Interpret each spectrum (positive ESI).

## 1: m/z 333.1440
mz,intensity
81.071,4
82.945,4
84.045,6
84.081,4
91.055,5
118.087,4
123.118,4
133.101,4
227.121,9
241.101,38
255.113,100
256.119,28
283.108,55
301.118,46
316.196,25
Likely formula C17H20N2O5 ([M+H]+, ion C17H21N2O5+). (p = 0.95). tR 185 s.
Annotated peaks: 301.118 = C16H17N2O4+ (loss of CH4O); 283.108 = C16H15N2O3+ (loss of CH6O2); 256.119 = C12H18NO5+ (loss of C5H3N); 255.113 = C15H15N2O2+ (loss of C2H6O3); 133.101 = C10H13+; 123.118 = C9H15+; 118.087 = C5H12NO2+; 91.055 = C7H7+; 84.081 = C5H10N+; 84.045 = C4H6NO+

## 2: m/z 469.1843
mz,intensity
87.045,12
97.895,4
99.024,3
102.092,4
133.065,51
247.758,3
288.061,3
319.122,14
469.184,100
Ion formula C24H30NaO8+; adduct and structure open. This ion alone may not settle the call. (p = 0.93). tR 250 s.
Annotated peaks: 469.184 = precursor; 133.065 = C9H9O+; 87.045 = C4H7O2+

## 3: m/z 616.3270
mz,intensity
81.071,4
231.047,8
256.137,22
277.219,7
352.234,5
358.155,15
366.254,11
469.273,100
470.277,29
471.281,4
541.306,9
Unassigned. tR 270 s.

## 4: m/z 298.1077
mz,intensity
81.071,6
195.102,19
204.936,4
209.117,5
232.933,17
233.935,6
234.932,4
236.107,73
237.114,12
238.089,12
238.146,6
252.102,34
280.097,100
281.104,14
Tentative composition C17H16NO4+. (p = 0.57). tR 197 s.
Annotated peaks: 281.104 = C17H15NO3+•; 280.097 = C17H14NO3+ (loss of H2O); 252.102 = C16H14NO2+ (loss of CH2O2); 237.114 = C16H15NO+•; 236.107 = C16H14NO+ (loss of CH2O3); 81.071 = C6H9+

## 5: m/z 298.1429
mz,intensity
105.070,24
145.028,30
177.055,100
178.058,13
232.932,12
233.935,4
Ion formula C18H20NO3+; adduct and structure open. (p = 1.00). tR 234 s.
Annotated peaks: 177.055 = C10H9O3+; 145.028 = C9H5O2+; 105.070 = C8H9+

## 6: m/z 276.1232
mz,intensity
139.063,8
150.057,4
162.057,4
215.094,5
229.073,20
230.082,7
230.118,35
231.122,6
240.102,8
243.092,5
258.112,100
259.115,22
Likely formula C15H17NO4 ([M+H]+, ion C15H18NO4+). (p = 0.95). tR 192 s.
Annotated peaks: 258.112 = C15H16NO3+ (loss of H2O); 240.102 = C15H14NO2+ (loss of 2 H2O); 230.118 = C14H16NO2+ (loss of CH2O2); 230.082 = C13H12NO3+ (loss of C2H6O); 229.073 = C13H11NO3+•

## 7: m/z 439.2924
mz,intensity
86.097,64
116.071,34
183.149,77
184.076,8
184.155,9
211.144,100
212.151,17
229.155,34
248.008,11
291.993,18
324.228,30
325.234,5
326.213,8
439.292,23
Likely formula C22H38N4O5 ([M+H]+, ion C22H39N4O5+). Class: Polypeptides. (p = 0.97). tR 153 s.
Possible structures for C22H38N4O5 [M+H]+ (probability): CC(C)CC(N)C(=O)N1CCCC1C(=O)NC(CC(C)C)C(=O)N1CCCC1C(=O)O (in silico), p=0.07; CCC(C)C(N)C(=O)N1CCCC1C(=O)NC(CC(C)C)C(=O)N1CCCC1C(=O)O (in silico), p=0.04; CCC(C)C(NC(=O)C1CCCN1C(=O)C(N)CC(C)C)C(=O)N1CCCC1C(=O)O (in silico), p=0.03; none of these, p=0.86
Annotated peaks: 439.292 = precursor; 326.213 = C21H28NO2+; 324.228 = C17H30N3O3+; 229.155 = C11H21N2O3+; 211.144 = C11H19N2O2+; 184.076 = C12H10NO+; 183.149 = C10H19N2O+; 116.071 = C5H10NO2+; 86.097 = C5H12N+

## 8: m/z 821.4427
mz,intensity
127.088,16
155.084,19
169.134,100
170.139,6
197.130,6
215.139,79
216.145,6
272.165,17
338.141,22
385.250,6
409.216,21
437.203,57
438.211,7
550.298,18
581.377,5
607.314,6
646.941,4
Likely formula C38H60N8O12 ([M+H]+, ion C38H61N8O12+). (p = 0.91). tR 167 s.
Possible structures for C38H60N8O12 [M+H]+ (probability): CC(C)CC(NC(=O)C(NC(=O)C1CCCN1C(=O)C(CCC(=O)O)NC(=O)C1CCC(=O)N1)C(C)C)C(=O)NCC(=O)N1CCCC1C(=O)NC(C(=O)O)C(C)C (in silico), p=0.17; none of these, p=0.83
Annotated peaks: 607.314 = C32H47O11+; 385.250 = C23H33N2O3+; 272.165 = C17H22NO2+; 215.139 = C10H19N2O3+; 169.134 = C9H17N2O+

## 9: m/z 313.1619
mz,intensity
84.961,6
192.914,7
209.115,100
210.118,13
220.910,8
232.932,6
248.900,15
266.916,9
Unknown. tR 248 s.

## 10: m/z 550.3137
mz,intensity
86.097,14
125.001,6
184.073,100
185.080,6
Ion formula C26H49NO9P+; adduct and structure open. (p = 0.92). tR 247 s.
Annotated peaks: 184.073 = C5H15NO4P+; 86.097 = C5H12N+

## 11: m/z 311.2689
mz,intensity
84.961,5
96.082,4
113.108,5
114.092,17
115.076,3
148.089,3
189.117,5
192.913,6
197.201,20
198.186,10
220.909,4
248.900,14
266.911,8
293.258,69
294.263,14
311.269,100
Ion formula C18H35N2O2+; adduct and structure open. (p = 0.97). tR 231 s.
Possible structures for C18H34N2O2 [M+H]+ (probability): 1,8-diazacycloicosane-2,9-dione, O=C1CCCCCCCCCCCNC(=O)CCCCCN1, p=0.43; none of these, p=0.57
Annotated peaks: 311.269 = precursor; 293.258 = C18H33N2O+ (loss of H2O); 198.186 = C12H24NO+; 197.201 = C12H25N2+; 115.076 = C6H11O2+; 114.092 = C6H12NO+; 96.082 = C6H10N+

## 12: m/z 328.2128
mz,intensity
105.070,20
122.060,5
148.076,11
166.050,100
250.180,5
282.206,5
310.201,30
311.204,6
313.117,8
Ion formula C17H30NO5+; adduct and structure open. (p = 0.99). tR 198 s.
Annotated peaks: 310.201 = C17H28NO4+ (loss of H2O); 282.206 = C16H28NO3+ (loss of CH2O2); 250.180 = C15H24NO2+ (loss of C2H6O3); 166.050 = C8H8NO3+; 148.076 = C9H10NO+; 122.060 = C7H8NO+; 105.070 = C8H9+

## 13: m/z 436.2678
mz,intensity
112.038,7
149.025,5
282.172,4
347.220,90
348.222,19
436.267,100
Likely formula C22H39NO6 ([M+Na]+, ion C22H39NNaO6+). (p = 0.92). tR 222 s.
Annotated peaks: 436.267 = precursor; 347.220 = C19H32NaO4+ (loss of C3H7NO2); 282.172 = C15H24NO4+

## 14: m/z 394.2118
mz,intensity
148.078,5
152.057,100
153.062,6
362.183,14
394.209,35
Likely formula C18H27N5O5 ([M+H]+, ion C18H28N5O5+). (p = 0.97). tR 184 s.
Possible structures for C18H27N5O5 [M+H]+ (probability): CCCCCCCC(=O)Nc1nc2c(ncn2C2CC(O)C(CO)O2)c(=O)[nH]1 (in silico), p=0.15; CCCCCCCC(=O)C1(n2cnc3c(=O)[nH]c(N)nc32)CC(O)C(CO)O1, p=0.04; Nc1nc2c(ncn2CCC(CO)(CO)COC(=O)C2CCCCC2)c(=O)[nH]1, p=0.04; none of these, p=0.77
Annotated peaks: 394.209 = precursor; 362.183 = C17H24N5O4+ (loss of CH4O); 152.057 = C5H6N5O+

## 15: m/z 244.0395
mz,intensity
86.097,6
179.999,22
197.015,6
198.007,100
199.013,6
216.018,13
Unknown. tR 155 s.

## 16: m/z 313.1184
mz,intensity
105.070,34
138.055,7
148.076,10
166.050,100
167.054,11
Likely formula C17H16N2O4 ([M+H]+, ion C17H17N2O4+). (p = 0.90). tR 199 s.
Possible structures for C17H16N2O4 [M+H]+ (probability): COc1ccc2c(c1)oc(=O)n2C(=O)NCCc1ccccc1 (in silico), p=0.08; COc1ccc2oc(=O)n(C(=O)NCCc3ccccc3)c2c1 (in silico), p=0.06; none of these, p=0.86
Annotated peaks: 166.050 = C8H8NO3+; 148.076 = C9H10NO+; 138.055 = C7H8NO2+; 105.070 = C8H9+

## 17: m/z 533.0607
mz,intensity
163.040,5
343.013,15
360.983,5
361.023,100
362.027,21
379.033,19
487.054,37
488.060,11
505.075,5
No annotation. tR 165 s.

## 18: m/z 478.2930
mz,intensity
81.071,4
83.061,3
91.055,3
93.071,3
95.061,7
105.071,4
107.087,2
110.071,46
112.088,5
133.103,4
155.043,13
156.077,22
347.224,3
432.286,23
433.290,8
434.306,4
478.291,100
C25H40N3O6+ fits the precursor and fragments; [M+H]+ of C25H39N3O6. Structure not assigned. tR 212 s.
Annotated peaks: 478.291 = precursor; 432.286 = C24H38N3O4+ (loss of CH2O2); 156.077 = C6H10N3O2+; 110.071 = C5H8N3+; 107.087 = C8H11+; 95.061 = C5H7N2+; 93.071 = C7H9+; 91.055 = C7H7+; 83.061 = C4H7N2+; 81.071 = C6H9+

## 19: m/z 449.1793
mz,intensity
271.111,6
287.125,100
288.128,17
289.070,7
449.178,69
Likely formula C21H30O9 ([M+Na]+, ion C21H30NaO9+). (p = 0.92). tR 150 s.
Annotated peaks: 449.178 = precursor; 287.125 = C15H20NaO4+

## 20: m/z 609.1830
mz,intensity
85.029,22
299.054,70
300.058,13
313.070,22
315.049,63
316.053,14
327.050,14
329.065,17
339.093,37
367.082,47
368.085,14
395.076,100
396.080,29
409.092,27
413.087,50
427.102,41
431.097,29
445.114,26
[M+H]+ of C28H32O15. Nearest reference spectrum Diosmin, COc1ccc(-c2cc(=O)c3c(O)cc(OC4OC(COC5OC(C)C(O)C(O)C5O)C(O)C(O)C4O)cc3o2)cc1O; the fit is partial, so an isomer is as likely. tR 180 s.
Annotated peaks: 445.114 = C22H21O10+; 431.097 = C21H19O10+; 413.087 = C21H17O9+; 367.082 = C20H15O7+; 339.093 = C12H19O11+; 329.065 = C17H13O7+

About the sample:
Species: Zea mays
MS platform: Q-Exactive
Preparation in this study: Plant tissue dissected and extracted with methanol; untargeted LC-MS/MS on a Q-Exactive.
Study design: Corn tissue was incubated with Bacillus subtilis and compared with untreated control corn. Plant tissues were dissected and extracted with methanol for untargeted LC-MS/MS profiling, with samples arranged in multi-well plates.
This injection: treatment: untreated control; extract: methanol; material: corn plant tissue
Project: Corn-Bacillus Interaction V
Keywords: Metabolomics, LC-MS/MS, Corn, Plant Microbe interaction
